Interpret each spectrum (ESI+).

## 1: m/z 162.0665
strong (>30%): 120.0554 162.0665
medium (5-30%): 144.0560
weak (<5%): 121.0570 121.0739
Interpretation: Likely formula C8H7N3O ([M+H]+, ion C8H8N3O+). (p = 0.97). It comes off at 0.7 min.
Structure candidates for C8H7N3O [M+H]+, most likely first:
4-Acetylimidazo[4,5-c]pyridine, CC(=O)c1nccc2nc[nH]c12 (18%)
1-(7H-pyrrolo[2,3-d]pyrimidin-4-yl)ethanone, CC(=O)c1ncnc2[nH]ccc12 (3%)
other (79%)
Peak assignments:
120.0554 = C6H6N3+
144.0560 = C8H6N3+
162.0665 = C8H8N3O+ (precursor)

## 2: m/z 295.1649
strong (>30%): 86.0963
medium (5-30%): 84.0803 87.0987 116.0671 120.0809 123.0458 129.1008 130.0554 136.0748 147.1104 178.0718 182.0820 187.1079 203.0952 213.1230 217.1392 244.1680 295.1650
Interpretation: Likely formula C15H22N2O4 ([M+H]+, ion C15H23N2O4+). Likely class: Carboxylic acids and derivatives. (p = 0.94). It comes off at 1.2 min.
Structure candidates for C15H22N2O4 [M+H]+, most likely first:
H-Leu-Tyr-OH, CC(C)CC(N)C(=O)NC(Cc1ccc(O)cc1)C(=O)O (18%)
Ile-Tyr, CCC(C)C(N)C(=O)NC(Cc1ccc(O)cc1)C(=O)O (12%)
other (70%)
Peak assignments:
84.0803 = C5H10N+
86.0963 = C5H12N+
120.0809 = C8H10N+
129.1008 = C6H13N2O+
136.0748 = C8H10NO+
182.0820 = C9H12NO3+
187.1079 = C8H15N2O3+
213.1230 = C10H17N2O3+
295.1650 = C15H23N2O4+ (precursor)

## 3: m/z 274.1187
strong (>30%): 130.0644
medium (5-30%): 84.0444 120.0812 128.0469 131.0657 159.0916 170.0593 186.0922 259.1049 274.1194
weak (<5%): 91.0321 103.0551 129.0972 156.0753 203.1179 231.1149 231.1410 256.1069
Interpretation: Likely formula C14H15N3O3 ([M+H]+, ion C14H16N3O3+). (p = 0.81). It comes off at 1.7 min.
Peak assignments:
84.0444 = C4H6NO+
120.0812 = C8H10N+
130.0644 = C9H8N+
156.0753 = C6H10N3O2+
159.0916 = C10H11N2+
170.0593 = C11H8NO+
186.0922 = C12H12NO+
203.1179 = C12H15N2O+
231.1149 = C13H15N2O2+
274.1194 = C14H16N3O3+ (precursor)

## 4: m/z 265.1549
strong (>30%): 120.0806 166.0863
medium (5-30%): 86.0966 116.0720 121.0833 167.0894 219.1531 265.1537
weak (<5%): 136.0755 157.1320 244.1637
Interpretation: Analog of Glycyl-L-phenylalanine (NCC(=O)NC(Cc1ccccc1)C(=O)O); mass difference +42.0470, +C3H6. (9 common, 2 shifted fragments) Formula C14H20N2O3, [M+H]+. The formula is firmer than the structure. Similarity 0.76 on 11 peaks. It comes off at 1.8 min.
Peak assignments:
86.0966 = C5H12N+
120.0806 = C8H10N+
166.0863 = C9H12NO2+
265.1537 = C14H21N2O3+ (precursor)

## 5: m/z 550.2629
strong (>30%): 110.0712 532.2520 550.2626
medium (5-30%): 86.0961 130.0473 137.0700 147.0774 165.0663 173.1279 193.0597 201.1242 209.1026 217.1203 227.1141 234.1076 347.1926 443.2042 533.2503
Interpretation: Formula C28H32FN7O4 ([M+H]+), rings plus double bonds: 16. No structure assigned. It comes off at 2.2 min.
Peak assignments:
86.0961 = C5H12N+
137.0700 = C7H9N2O+
173.1279 = C8H17N2O2+
193.0597 = C9H9N2O3+
347.1926 = C23H24FN2+
532.2520 = C28H31FN7O3+
550.2626 = C28H33FN7O4+ (precursor)

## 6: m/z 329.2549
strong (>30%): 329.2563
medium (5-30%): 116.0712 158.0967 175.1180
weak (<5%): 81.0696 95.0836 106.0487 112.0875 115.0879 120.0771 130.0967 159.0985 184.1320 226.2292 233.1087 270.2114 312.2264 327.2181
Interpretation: Likely formula C16H32N4O3 ([M+H]+, ion C16H33N4O3+). Likely class: Carboxylic acids and derivatives. (p = 0.99). It comes off at 3.0 min.
Structure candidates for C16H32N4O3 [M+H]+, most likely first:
C10:0 N-Acyl Arginine, CCCCCCCCCC(=O)NC(CCCNC(=N)N)C(=O)O (in silico) (13%)
other (87%)
Peak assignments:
81.0696 = C6H9+
112.0875 = C5H10N3+
115.0879 = C5H11N2O+
116.0712 = C5H10NO2+
120.0771 = C3H10N3O2+
130.0967 = C5H12N3O+
158.0967 = C11H12N+
175.1180 = C6H15N4O2+
312.2264 = C16H30N3O3+
329.2563 = C16H33N4O3+ (precursor)

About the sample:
Mass spectrometer: maXis 4G
Sample metadata: run type: blank
Project: AMG Bloom Attack
